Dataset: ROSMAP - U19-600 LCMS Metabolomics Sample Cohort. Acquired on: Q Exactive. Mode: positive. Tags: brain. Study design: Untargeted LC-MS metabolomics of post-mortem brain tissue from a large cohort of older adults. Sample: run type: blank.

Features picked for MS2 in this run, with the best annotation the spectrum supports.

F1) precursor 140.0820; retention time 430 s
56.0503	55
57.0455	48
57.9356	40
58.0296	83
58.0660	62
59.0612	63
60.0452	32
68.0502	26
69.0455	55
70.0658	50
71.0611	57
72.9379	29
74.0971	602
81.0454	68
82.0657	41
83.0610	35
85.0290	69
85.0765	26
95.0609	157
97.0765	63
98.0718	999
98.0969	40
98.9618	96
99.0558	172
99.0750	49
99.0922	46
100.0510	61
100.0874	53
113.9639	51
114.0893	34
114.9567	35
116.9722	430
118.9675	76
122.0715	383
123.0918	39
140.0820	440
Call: Ion C6H10N3O+, likely [M+H]+ of C6H9N3O; structure open. Estimated probability 0.90.
Peak assignments: 140.0820 precursor; 122.0715 C6H8N3+ loss of H2O; 100.0510 C3H6N3O+ loss of C3H4; 99.0558 C4H7N2O+ loss of C2H3N; 98.0718 C4H8N3+ loss of C2H2O; 97.0765 C5H9N2+ loss of HNCO; 95.0609 C5H7N2+ loss of CH3NO; 82.0657 C5H8N+ loss of CH2N2O; 81.0454 C4H5N2+ loss of C2H5NO; 71.0611 C3H7N2+ loss of C3H3NO; 70.0658 C4H8N+ loss of C2H2N2O; 69.0455 C3H5N2+ loss of C3H5NO; 59.0612 C2H7N2+ loss of C4H3NO; 58.0660 C3H8N+ loss of C3H2N2O; 58.0296 C2H4NO+ loss of C4H6N2; 57.0455 C2H5N2+ loss of C4H5NO; 56.0503 C3H6N+ loss of C3H4N2O

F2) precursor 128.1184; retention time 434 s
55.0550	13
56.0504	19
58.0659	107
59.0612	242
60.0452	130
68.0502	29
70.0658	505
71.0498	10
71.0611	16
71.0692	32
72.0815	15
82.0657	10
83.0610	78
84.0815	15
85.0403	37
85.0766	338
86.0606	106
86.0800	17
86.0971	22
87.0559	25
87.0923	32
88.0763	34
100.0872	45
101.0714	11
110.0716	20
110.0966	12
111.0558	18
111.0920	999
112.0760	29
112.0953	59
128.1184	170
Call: Composition C6H14N3+; not identified further. Estimated probability 1.00.
Peak assignments: 128.1184 precursor; 111.0920 C6H11N2+ loss of NH3; 100.0872 C4H10N3+ loss of C2H4; 85.0766 C4H9N2+ loss of C2H5N; 83.0610 C4H7N2+ loss of C2H7N; 70.0658 C4H8N+ loss of C2H6N2; 59.0612 C2H7N2+ loss of C4H7N; 58.0659 C3H8N+ loss of C3H6N2
Structure candidates for C6H13N3 [M+H]+, most likely first: 2-(2-methyl-4,5-dihydroimidazol-1-yl)ethanamine, CC1=NCCN1CCN (0.10); none of these (0.90)

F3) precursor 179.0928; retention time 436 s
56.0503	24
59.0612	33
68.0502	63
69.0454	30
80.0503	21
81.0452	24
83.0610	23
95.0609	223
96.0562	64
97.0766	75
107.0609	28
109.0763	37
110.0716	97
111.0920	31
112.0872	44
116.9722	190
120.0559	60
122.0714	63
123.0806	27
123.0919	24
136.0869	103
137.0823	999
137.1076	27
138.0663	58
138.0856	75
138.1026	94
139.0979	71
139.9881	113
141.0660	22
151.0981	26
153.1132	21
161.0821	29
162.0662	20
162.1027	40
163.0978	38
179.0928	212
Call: Composition C8H11N4O+; not identified further. Estimated probability 0.96.
Peak assignments: 179.0928 precursor; 138.0663 C6H8N3O+ loss of C2H3N; 137.0823 C6H9N4+ loss of C2H2O; 136.0869 C7H10N3+ loss of HNCO; 122.0714 C6H8N3+ loss of C2H3NO; 120.0559 C6H6N3+ loss of C2H5NO; 112.0872 C5H10N3+ loss of C3HNO; 110.0716 C5H8N3+ loss of C3H3NO; 97.0766 C5H9N2+ loss of C3H2N2O; 96.0562 C4H6N3+ loss of C4H5NO; 95.0609 C5H7N2+ loss of C3H4N2O; 68.0502 C4H6N+ loss of C4H5N3O

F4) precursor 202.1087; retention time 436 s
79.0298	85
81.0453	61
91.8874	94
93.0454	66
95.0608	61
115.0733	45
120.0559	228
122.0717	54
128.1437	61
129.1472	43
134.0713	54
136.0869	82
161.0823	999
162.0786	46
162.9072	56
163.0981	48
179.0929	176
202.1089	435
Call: Composition C10H12N5+; not identified further. Estimated probability 0.99.
Peak assignments: 202.1089 precursor; 163.0981 C8H11N4+ loss of C2HN; 162.0786 C7H8N5+ loss of C3H4; 161.0823 C8H9N4+ loss of C2H3N; 136.0869 C7H10N3+ loss of C3H2N2; 134.0713 C7H8N3+ loss of C3H4N2; 122.0717 C6H8N3+ loss of C4H4N2; 120.0559 C6H6N3+ loss of C4H6N2; 95.0608 C5H7N2+ loss of C5H5N3; 93.0454 C5H5N2+ loss of C5H7N3; 81.0453 C4H5N2+ loss of C6H7N3; 79.0298 C4H3N2+ loss of C6H9N3

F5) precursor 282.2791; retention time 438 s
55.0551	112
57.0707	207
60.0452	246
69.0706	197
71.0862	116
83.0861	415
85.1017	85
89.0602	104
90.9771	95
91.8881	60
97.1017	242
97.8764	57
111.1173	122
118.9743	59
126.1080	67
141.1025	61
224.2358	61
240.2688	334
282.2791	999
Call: Composition C18H36NO+; not identified further. Possibly formed in the source. Estimated probability 1.00.
Peak assignments: 282.2791 precursor; 240.2688 C16H34N+ loss of C2H2O; 111.1173 C8H15+ loss of C10H21NO; 97.1017 C7H13+ loss of C11H23NO; 85.1017 C6H13+ loss of C12H23NO; 83.0861 C6H11+ loss of C12H25NO; 71.0862 C5H11+; 69.0706 C5H9+; 60.0452 C2H6NO+; 57.0707 C4H9+; 55.0551 C4H7+

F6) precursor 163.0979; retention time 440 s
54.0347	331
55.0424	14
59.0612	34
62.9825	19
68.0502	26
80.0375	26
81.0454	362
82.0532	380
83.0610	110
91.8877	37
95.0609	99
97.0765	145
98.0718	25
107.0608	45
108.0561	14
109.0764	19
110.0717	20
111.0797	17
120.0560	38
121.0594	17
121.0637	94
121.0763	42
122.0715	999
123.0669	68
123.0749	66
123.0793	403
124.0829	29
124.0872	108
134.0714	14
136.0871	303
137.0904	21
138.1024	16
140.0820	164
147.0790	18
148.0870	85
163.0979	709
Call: Composition C8H11N4+; not identified further. Estimated probability 1.00.
Peak assignments: 163.0979 precursor; 136.0871 C7H10N3+ loss of HCN; 124.0872 C6H10N3+ loss of C2HN; 123.0793 C6H9N3+•; 123.0669 C5H7N4+ loss of C3H4; 122.0715 C6H8N3+ loss of C2H3N; 121.0763 C7H9N2+ loss of CH2N2; 107.0608 C6H7N2+ loss of C2H4N2; 97.0765 C5H9N2+ loss of C3H2N2; 95.0609 C5H7N2+ loss of C3H4N2; 83.0610 C4H7N2+ loss of C4H4N2; 81.0454 C4H5N2+ loss of C4H6N2; 54.0347 C3H4N+ loss of C5H7N3

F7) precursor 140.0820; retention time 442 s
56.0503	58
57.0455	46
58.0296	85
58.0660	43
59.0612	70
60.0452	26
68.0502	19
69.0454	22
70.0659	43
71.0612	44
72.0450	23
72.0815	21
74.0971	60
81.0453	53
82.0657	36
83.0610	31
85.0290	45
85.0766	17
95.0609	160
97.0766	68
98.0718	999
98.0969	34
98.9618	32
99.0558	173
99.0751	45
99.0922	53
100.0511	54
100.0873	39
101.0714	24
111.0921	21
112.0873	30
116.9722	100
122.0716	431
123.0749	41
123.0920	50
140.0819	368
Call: Composition C6H10N3O+; not identified further. Estimated probability 0.99.
Peak assignments: 140.0819 precursor; 122.0716 C6H8N3+ loss of H2O; 100.0511 C3H6N3O+ loss of C3H4; 99.0558 C4H7N2O+ loss of C2H3N; 98.0718 C4H8N3+ loss of C2H2O; 97.0766 C5H9N2+ loss of HNCO; 95.0609 C5H7N2+ loss of CH3NO; 81.0453 C4H5N2+ loss of C2H5NO; 71.0612 C3H7N2+ loss of C3H3NO; 70.0659 C4H8N+ loss of C2H2N2O; 59.0612 C2H7N2+ loss of C4H3NO; 58.0660 C3H8N+ loss of C3H2N2O; 58.0296 C2H4NO+ loss of C4H6N2; 57.0455 C2H5N2+ loss of C4H5NO; 56.0503 C3H6N+ loss of C3H4N2O

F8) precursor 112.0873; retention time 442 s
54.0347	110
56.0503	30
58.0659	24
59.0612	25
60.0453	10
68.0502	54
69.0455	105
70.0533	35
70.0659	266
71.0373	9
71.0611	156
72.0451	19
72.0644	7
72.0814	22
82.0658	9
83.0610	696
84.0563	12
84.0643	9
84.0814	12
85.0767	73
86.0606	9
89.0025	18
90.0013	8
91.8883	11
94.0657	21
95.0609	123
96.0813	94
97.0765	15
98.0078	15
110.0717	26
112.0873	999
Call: Ion C5H10N3+, likely [M+H]+ of C5H9N3; structure open. Estimated probability 0.94.
Peak assignments: 112.0873 precursor; 95.0609 C5H7N2+ loss of NH3; 85.0767 C4H9N2+ loss of HCN; 83.0610 C4H7N2+ loss of CH3N; 71.0611 C3H7N2+ loss of C2H3N; 70.0659 C4H8N+ loss of CH2N2; 69.0455 C3H5N2+ loss of C2H5N; 68.0502 C4H6N+ loss of CH4N2; 56.0503 C3H6N+ loss of C2H4N2; 54.0347 C3H4N+ loss of C2H6N2

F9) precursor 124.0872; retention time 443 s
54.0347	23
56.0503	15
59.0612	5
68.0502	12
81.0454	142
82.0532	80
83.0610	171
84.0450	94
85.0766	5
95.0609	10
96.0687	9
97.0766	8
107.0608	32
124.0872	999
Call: Composition C6H10N3+; not identified further. Estimated probability 1.00.
Peak assignments: 124.0872 precursor; 107.0608 C6H7N2+ loss of NH3; 97.0766 C5H9N2+ loss of HCN; 95.0609 C5H7N2+ loss of CH3N; 83.0610 C4H7N2+ loss of C2H3N; 81.0454 C4H5N2+ loss of C2H5N; 68.0502 C4H6N+ loss of C2H4N2; 56.0503 C3H6N+ loss of C3H4N2; 54.0347 C3H4N+ loss of C3H6N2

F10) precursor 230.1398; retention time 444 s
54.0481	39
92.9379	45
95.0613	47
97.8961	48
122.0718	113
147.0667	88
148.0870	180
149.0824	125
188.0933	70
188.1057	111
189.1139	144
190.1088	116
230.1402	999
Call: Tentative composition C12H16N5+. Estimated probability 0.81.
Peak assignments: 230.1402 precursor; 190.1088 C9H12N5+ loss of C3H4; 189.1139 C10H13N4+ loss of C2H3N; 188.1057 C10H12N4+•; 188.0933 C9H10N5+ loss of C3H6; 149.0824 C7H9N4+ loss of C5H7N; 148.0870 C8H10N3+ loss of C4H6N2; 147.0667 C7H7N4+ loss of C5H9N; 122.0718 C6H8N3+ loss of C6H8N2; 95.0613 C5H7N2+ loss of C7H9N3

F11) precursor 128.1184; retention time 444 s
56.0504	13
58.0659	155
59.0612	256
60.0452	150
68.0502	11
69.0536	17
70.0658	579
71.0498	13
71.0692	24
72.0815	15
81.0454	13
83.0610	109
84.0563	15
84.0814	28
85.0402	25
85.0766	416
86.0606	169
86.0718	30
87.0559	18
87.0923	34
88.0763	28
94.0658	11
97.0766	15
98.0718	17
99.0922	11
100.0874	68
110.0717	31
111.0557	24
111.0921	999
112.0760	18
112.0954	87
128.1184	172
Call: Composition C6H14N3+; not identified further. Estimated probability 1.00.
Peak assignments: 128.1184 precursor; 111.0921 C6H11N2+ loss of NH3; 100.0874 C4H10N3+ loss of C2H4; 85.0766 C4H9N2+ loss of C2H5N; 83.0610 C4H7N2+ loss of C2H7N; 70.0658 C4H8N+ loss of C2H6N2; 59.0612 C2H7N2+ loss of C4H7N; 58.0659 C3H8N+ loss of C3H6N2
Structure candidates for C6H13N3 [M+H]+, most likely first: 2-(2-methyl-4,5-dihydroimidazol-1-yl)ethanamine, CC1=NCCN1CCN (0.10); none of these (0.90)

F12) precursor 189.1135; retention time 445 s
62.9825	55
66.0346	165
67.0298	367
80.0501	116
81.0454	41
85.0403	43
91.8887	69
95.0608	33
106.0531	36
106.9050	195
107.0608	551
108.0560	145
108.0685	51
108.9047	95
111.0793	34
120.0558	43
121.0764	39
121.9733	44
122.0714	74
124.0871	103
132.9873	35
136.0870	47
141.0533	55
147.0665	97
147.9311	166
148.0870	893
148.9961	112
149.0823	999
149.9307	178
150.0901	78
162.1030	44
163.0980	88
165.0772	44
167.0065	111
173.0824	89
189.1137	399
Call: Tentative composition C10H13N4+. Estimated probability 0.69.
Peak assignments: 189.1137 precursor; 173.0824 C9H9N4+ loss of CH4; 163.0980 C8H11N4+ loss of C2H2; 162.1030 C9H12N3+ loss of HCN; 149.0823 C7H9N4+ loss of C3H4; 148.0870 C8H10N3+ loss of C2H3N; 147.0665 C7H7N4+ loss of C3H6; 136.0870 C7H10N3+ loss of C3H3N; 124.0871 C6H10N3+ loss of C4H3N; 122.0714 C6H8N3+ loss of C4H5N; 120.0558 C6H6N3+ loss of C4H7N; 108.0560 C5H6N3+ loss of C5H7N; 107.0608 C6H7N2+ loss of C4H6N2; 81.0454 C4H5N2+ loss of C6H8N2; 80.0501 C5H6N+ loss of C5H7N3; 67.0298 C3H3N2+ loss of C7H10N2; 66.0346 C4H4N+ loss of C6H9N3

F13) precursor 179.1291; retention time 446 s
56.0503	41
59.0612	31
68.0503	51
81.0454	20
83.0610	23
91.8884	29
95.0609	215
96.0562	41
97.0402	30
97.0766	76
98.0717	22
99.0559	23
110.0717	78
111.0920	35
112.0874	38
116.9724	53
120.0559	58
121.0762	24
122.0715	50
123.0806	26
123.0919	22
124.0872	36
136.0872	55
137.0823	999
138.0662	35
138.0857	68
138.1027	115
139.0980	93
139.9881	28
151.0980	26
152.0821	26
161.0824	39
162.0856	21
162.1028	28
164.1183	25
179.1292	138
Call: Composition C9H15N4+; not identified further. Estimated probability 1.00.
Peak assignments: 179.1292 precursor; 139.0980 C6H11N4+ loss of C3H4; 138.1027 C7H12N3+ loss of C2H3N; 137.0823 C6H9N4+ loss of C3H6; 136.0872 C7H10N3+ loss of C2H5N; 122.0715 C6H8N3+ loss of C3H7N; 120.0559 C6H6N3+ loss of C3H9N; 110.0717 C5H8N3+ loss of C4H7N; 97.0766 C5H9N2+ loss of C4H6N2; 96.0562 C4H6N3+ loss of C5H9N; 95.0609 C5H7N2+ loss of C4H8N2; 68.0503 C4H6N+ loss of C5H9N3; 56.0503 C3H6N+ loss of C6H9N3

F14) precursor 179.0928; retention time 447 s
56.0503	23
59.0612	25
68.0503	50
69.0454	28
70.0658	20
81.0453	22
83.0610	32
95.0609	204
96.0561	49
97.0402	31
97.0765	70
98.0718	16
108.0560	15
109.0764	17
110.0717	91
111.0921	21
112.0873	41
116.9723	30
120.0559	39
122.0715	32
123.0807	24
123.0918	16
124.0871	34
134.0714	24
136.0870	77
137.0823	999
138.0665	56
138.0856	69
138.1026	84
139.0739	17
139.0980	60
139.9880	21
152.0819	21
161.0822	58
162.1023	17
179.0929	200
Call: Composition C8H11N4O+; not identified further. Estimated probability 0.96.
Peak assignments: 179.0929 precursor; 161.0822 C8H9N4+ loss of H2O; 138.0665 C6H8N3O+ loss of C2H3N; 137.0823 C6H9N4+ loss of C2H2O; 136.0870 C7H10N3+ loss of HNCO; 112.0873 C5H10N3+ loss of C3HNO; 110.0717 C5H8N3+ loss of C3H3NO; 97.0765 C5H9N2+ loss of C3H2N2O; 96.0561 C4H6N3+ loss of C4H5NO; 95.0609 C5H7N2+ loss of C3H4N2O; 68.0503 C4H6N+ loss of C4H5N3O

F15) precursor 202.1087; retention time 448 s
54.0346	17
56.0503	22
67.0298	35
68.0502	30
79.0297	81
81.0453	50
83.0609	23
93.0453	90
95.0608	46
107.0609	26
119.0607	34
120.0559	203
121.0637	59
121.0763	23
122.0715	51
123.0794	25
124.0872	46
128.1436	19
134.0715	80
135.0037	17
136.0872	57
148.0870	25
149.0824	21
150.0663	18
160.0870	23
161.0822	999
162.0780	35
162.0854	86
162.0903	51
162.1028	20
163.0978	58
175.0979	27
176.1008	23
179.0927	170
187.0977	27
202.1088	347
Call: Composition C10H12N5+; not identified further. Estimated probability 0.99.
Peak assignments: 202.1088 precursor; 163.0978 C8H11N4+ loss of C2HN; 161.0822 C8H9N4+ loss of C2H3N; 136.0872 C7H10N3+ loss of C3H2N2; 134.0715 C7H8N3+ loss of C3H4N2; 124.0872 C6H10N3+ loss of C4H2N2; 122.0715 C6H8N3+ loss of C4H4N2; 120.0559 C6H6N3+ loss of C4H6N2; 95.0608 C5H7N2+ loss of C5H5N3; 93.0453 C5H5N2+ loss of C5H7N3; 81.0453 C4H5N2+ loss of C6H7N3; 79.0297 C4H3N2+ loss of C6H9N3

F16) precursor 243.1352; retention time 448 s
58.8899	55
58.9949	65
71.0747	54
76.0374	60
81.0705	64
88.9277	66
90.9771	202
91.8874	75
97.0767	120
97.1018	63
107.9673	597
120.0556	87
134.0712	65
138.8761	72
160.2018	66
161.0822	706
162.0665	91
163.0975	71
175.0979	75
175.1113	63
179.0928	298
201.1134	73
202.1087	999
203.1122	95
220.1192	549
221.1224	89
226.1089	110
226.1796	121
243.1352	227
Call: Composition C12H15N6+; not identified further. Another ion of the same compound would help confirm this. Estimated probability 0.97.
Peak assignments: 243.1352 precursor; 226.1089 C12H12N5+ loss of NH3; 202.1087 C10H12N5+ loss of C2H3N; 201.1134 C11H13N4+ loss of CH2N2; 175.0979 C9H11N4+ loss of C3H4N2; 163.0975 C8H11N4+ loss of C4H4N2; 161.0822 C8H9N4+ loss of C4H6N2; 134.0712 C7H8N3+ loss of C5H7N3; 120.0556 C6H6N3+ loss of C6H9N3; 97.0767 C5H9N2+ loss of C7H6N4; 81.0705 C6H9+ loss of C6H6N6

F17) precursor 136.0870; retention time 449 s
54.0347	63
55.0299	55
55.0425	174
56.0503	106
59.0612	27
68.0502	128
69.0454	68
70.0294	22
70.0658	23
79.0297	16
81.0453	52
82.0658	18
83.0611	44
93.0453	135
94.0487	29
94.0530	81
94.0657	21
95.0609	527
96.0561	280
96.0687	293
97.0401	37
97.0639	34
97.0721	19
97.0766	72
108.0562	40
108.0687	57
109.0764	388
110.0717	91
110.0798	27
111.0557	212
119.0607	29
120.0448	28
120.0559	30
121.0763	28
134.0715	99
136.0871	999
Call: Composition C7H10N3+; not identified further. Estimated probability 0.94.
Peak assignments: 136.0871 precursor; 120.0559 C6H6N3+ loss of CH4; 119.0607 C7H7N2+ loss of NH3; 110.0717 C5H8N3+ loss of C2H2; 109.0764 C6H9N2+ loss of HCN; 108.0687 C6H8N2+•; 108.0562 C5H6N3+ loss of C2H4; 97.0766 C5H9N2+ loss of C2HN; 96.0561 C4H6N3+ loss of C3H4; 95.0609 C5H7N2+ loss of C2H3N; 94.0657 C6H8N+ loss of CH2N2; 94.0530 C5H6N2+•; 93.0453 C5H5N2+ loss of C2H5N; 83.0611 C4H7N2+ loss of C3H3N; 81.0453 C4H5N2+ loss of C3H5N; 70.0658 C4H8N+ loss of C3H2N2; 69.0454 C3H5N2+ loss of C4H5N; 68.0502 C4H6N+ loss of C3H4N2; 59.0612 C2H7N2+ loss of C5H3N; 56.0503 C3H6N+ loss of C4H4N2; 55.0299 C2H3N2+ loss of C5H7N; 54.0347 C3H4N+ loss of C4H6N2

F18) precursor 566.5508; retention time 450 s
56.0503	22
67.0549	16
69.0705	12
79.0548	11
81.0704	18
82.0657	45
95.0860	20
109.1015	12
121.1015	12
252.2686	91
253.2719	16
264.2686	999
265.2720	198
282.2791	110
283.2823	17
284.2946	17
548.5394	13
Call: Cer 18:1;O2/18:0, C36H71NO3, [M+H]+; ceramide by its class-specific fragments.
Peak assignments: 282.2791 C18H36NO+; 264.2686 C18H34N+; 252.2686 C17H34N+; 82.0657 C5H8N+
